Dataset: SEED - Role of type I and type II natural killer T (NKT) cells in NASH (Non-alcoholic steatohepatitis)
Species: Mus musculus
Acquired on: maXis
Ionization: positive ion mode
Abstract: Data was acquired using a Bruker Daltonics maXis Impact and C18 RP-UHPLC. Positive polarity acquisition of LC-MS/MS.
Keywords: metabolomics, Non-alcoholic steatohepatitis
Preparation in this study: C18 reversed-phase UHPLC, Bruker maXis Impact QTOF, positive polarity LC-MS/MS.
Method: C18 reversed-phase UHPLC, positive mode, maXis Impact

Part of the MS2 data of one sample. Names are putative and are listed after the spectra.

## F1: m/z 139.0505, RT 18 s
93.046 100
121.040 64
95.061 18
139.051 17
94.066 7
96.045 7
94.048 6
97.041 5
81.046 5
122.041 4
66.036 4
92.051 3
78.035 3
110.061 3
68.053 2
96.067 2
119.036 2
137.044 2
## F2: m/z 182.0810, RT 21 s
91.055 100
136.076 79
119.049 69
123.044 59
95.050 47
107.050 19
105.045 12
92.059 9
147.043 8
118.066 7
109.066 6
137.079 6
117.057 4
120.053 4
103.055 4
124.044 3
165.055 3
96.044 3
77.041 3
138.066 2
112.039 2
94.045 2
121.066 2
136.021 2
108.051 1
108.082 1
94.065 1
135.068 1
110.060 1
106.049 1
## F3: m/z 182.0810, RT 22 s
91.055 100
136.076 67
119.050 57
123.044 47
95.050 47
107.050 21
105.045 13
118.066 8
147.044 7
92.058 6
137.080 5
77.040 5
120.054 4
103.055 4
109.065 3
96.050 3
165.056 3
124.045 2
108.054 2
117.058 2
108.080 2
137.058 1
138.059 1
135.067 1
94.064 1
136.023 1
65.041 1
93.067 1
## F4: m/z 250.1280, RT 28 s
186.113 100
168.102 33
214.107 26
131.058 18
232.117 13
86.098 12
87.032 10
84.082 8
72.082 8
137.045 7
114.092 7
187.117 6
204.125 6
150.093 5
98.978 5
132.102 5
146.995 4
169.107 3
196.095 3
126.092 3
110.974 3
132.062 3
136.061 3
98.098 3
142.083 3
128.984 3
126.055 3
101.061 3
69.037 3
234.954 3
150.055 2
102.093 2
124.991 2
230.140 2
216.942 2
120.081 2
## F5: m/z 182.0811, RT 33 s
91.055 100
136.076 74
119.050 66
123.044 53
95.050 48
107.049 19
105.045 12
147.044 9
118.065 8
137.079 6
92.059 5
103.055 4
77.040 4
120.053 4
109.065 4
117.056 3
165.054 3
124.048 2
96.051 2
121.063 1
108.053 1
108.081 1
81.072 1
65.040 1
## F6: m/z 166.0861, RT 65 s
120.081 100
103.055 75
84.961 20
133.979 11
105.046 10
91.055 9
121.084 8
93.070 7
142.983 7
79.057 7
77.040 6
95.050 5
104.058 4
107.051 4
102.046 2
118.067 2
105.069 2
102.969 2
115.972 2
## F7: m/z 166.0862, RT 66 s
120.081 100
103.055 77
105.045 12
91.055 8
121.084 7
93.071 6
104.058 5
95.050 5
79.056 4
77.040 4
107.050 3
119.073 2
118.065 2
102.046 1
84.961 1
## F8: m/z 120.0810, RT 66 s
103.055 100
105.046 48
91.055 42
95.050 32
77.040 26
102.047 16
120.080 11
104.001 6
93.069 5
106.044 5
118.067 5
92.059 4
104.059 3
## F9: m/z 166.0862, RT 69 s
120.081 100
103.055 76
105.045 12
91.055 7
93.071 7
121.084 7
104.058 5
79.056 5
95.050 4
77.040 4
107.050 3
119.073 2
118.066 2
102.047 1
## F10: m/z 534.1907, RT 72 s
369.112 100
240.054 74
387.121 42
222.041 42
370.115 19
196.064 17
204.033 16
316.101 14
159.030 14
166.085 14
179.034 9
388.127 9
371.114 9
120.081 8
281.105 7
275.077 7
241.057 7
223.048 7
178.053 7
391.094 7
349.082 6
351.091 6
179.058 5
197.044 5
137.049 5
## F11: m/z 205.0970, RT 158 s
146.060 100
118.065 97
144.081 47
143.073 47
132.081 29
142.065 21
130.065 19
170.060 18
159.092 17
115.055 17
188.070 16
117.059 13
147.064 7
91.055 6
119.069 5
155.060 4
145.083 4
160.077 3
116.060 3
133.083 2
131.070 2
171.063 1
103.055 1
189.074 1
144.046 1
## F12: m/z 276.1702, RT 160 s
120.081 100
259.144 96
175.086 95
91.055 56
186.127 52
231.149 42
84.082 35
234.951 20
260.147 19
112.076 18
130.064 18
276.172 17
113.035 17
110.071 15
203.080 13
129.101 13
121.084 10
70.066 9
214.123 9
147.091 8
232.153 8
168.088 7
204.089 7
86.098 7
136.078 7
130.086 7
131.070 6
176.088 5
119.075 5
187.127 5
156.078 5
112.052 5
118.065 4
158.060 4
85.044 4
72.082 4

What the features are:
F1 (139.0505): C6H6N2O2, seen as [M+H]+. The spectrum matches Urocanic acid, O=C(O)C=Cc1cnc[nH]1 (MSI level 2).
Fragment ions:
  95.061 C5H7N2+ loss of CO2
  97.041 C4H5N2O+ loss of C2H2O
  121.040 C6H5N2O+ loss of H2O
F2 (182.0810): [M+H]+ of Tyrosine (C9H11NO3); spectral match. NC(Cc1ccc(O)cc1)C(=O)O.
Fragment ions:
  91.055 C7H7+ benzyl/tropylium
  95.050 C6H7O+ (*c1ccc(O)cc1)
  103.055 C8H7+ loss of CH5NO3
  107.050 C7H7O+ hydroxybenzyl
  119.049 C8H7O+ loss of CH5NO2
  123.044 C7H7O2+ loss of C2H5NO
  136.076 C8H10NO+ tyrosine immonium
  147.043 C9H7O2+ loss of H2O + NH3
  165.055 C9H9O3+ loss of NH3
F3 (182.0810): Tyrosine, C9H11NO3, [M+H]+, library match (level 2). SMILES NC(Cc1ccc(O)cc1)C(=O)O.
Fragment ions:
  91.055 C7H7+ benzyl/tropylium
  95.050 C6H7O+ (*c1ccc(O)cc1)
  103.055 C8H7+ loss of CH5NO3
  107.050 C7H7O+ hydroxybenzyl
  109.065 C7H9O+ (*Cc1ccc(O)cc1)
  118.066 C8H8N+ loss of CH2O2 + H2O
  119.050 C8H7O+ loss of CH5NO2
  123.044 C7H7O2+ loss of C2H5NO
  136.076 C8H10NO+ tyrosine immonium
  147.044 C9H7O2+ loss of H2O + NH3
F4 (250.1280): C10H20NO6+; most likely C10H19NO6 as [M+H]+. No structure assigned.
Candidates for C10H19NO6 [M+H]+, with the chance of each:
  CC(C)C(NCC(=O)C(O)C(O)CO)C(=O)O 10%
  CC(C)C(NCC1(O)OCC(O)C1O)C(=O)O (in silico) 6%
  CC(C)C(NC(C=O)C(O)C(O)CO)C(=O)O (in silico) 3%
  not listed 81%
Fragment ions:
  114.092 C6H12NO+ loss of C4H8O5
  132.102 C6H14NO2+ loss of C4H6O4
  137.045 C4H9O5+ loss of C6H11NO
  168.102 C9H14NO2+ loss of CH6O4
  186.113 C9H16NO3+ loss of CH2O2 + H2O
F5 (182.0811): [M+H]+ of Tyrosine (C9H11NO3); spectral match. NC(Cc1ccc(O)cc1)C(=O)O.
Fragment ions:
  91.055 C7H7+ benzyl/tropylium
  95.050 C6H7O+ (*c1ccc(O)cc1)
  103.055 C8H7+ loss of CH5NO3
  107.049 C7H7O+ hydroxybenzyl
  109.065 C7H9O+ (*Cc1ccc(O)cc1)
  118.065 C8H8N+ loss of CH2O2 + H2O
  119.050 C8H7O+ loss of CH5NO2
  123.044 C7H7O2+ loss of C2H5NO
  136.076 C8H10NO+ tyrosine immonium
  147.044 C9H7O2+ loss of H2O + NH3
  165.054 C9H9O3+ loss of NH3
F6 (166.0861): Best structure, with high confidence: Phenylalanine, NC(Cc1ccccc1)C(=O)O (C9H11NO2, [M+H]+).
Candidates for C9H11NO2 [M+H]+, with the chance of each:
  Phenylalanine, NC(Cc1ccccc1)C(=O)O 91%
  not listed 9%
Fragment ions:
  91.055 C7H7+ benzyl/tropylium
  93.070 C7H9+ (*Cc1ccccc1)
  103.055 C8H7+ loss of CH5NO2
F7 (166.0862): C9H11NO2, seen as [M+H]+. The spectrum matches Phenylalanine, NC(Cc1ccccc1)C(=O)O (MSI level 2).
Fragment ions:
  91.055 C7H7+ benzyl/tropylium
  93.071 C7H9+ (*Cc1ccccc1)
  95.050 C6H7O+ loss of C3H5NO
  103.055 C8H7+ loss of CH5NO2
  118.065 C8H8N+ loss of CH4O2
F8 (120.0810): Ion formula C8H10N+; adduct and structure open. Possibly formed in the source. Confidence 0.91.
Fragment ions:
  91.055 C7H7+ loss of CH3N
  102.047 C8H6+•
  103.055 C8H7+ loss of NH3
F9 (166.0862): [M+H]+, C9H11NO2, c1cccc(CC(N)C(=O)O)c1, Phenylalanine [level 2].
Fragment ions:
  91.055 C7H7+ benzyl/tropylium
  93.071 C7H9+ (*Cc1ccccc1)
  95.050 C6H7O+ loss of C3H5NO
  103.055 C8H7+ loss of CH5NO2
  118.066 C8H8N+ loss of CH4O2
F10 (534.1907): Not annotated.
F11 (205.0970): [M+H]+ of Tryptophan (C11H12N2O2); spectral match. NC(Cc1c[nH]c2ccccc12)C(=O)O.
Fragment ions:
  91.055 C7H7+ loss of C4H6N2O2
  115.055 C9H7+ loss of C2H6N2O2
  118.065 C8H8N+ (*c1c[nH]c2ccccc12)
  130.065 C9H8N+ indolylmethyl (quinolinium)
  132.081 C9H10N+ (*Cc1c[nH]c2ccccc12)
  142.065 C10H8N+ loss of CH5NO2
  143.073 C10H9N+•
  144.081 C10H10N+ loss of CH3NO2
  146.060 C9H8NO+ loss of C2H5NO
  159.092 C10H11N2+ tryptophan immonium
  170.060 C11H8NO+ loss of H2O + NH3
  188.070 C11H10NO2+ loss of NH3
F12 (276.1702): Ion formula C15H22N3O2+; adduct and structure open.
Candidates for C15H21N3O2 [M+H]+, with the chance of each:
  3-(4-aminobutyl)-6-benzylpiperazine-2,5-dione, NCCCCC1NC(=O)C(Cc2ccccc2)NC1=O 41%
  not listed 59%
Fragment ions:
  91.055 C7H7+ loss of C8H15N3O2
  110.071 C5H8N3+ loss of C10H14O2
  112.076 C6H10NO+ loss of C9H12N2O
  113.035 C4H5N2O2+ loss of C11H17N
  118.065 C8H8N+ loss of C7H14N2O2
  130.086 C6H12NO2+ loss of C9H10N2
  156.078 C6H10N3O2+ loss of C9H12
  158.060 C10H8NO+ loss of C5H14N2O
  175.086 C10H11N2O+ loss of C5H11NO
  186.127 C13H16N+ loss of C2H6N2O2
  214.123 C14H16NO+ loss of CH6N2O
  231.149 C14H19N2O+ loss of CH3NO
  259.144 C15H19N2O2+ loss of NH3
  276.172 precursor
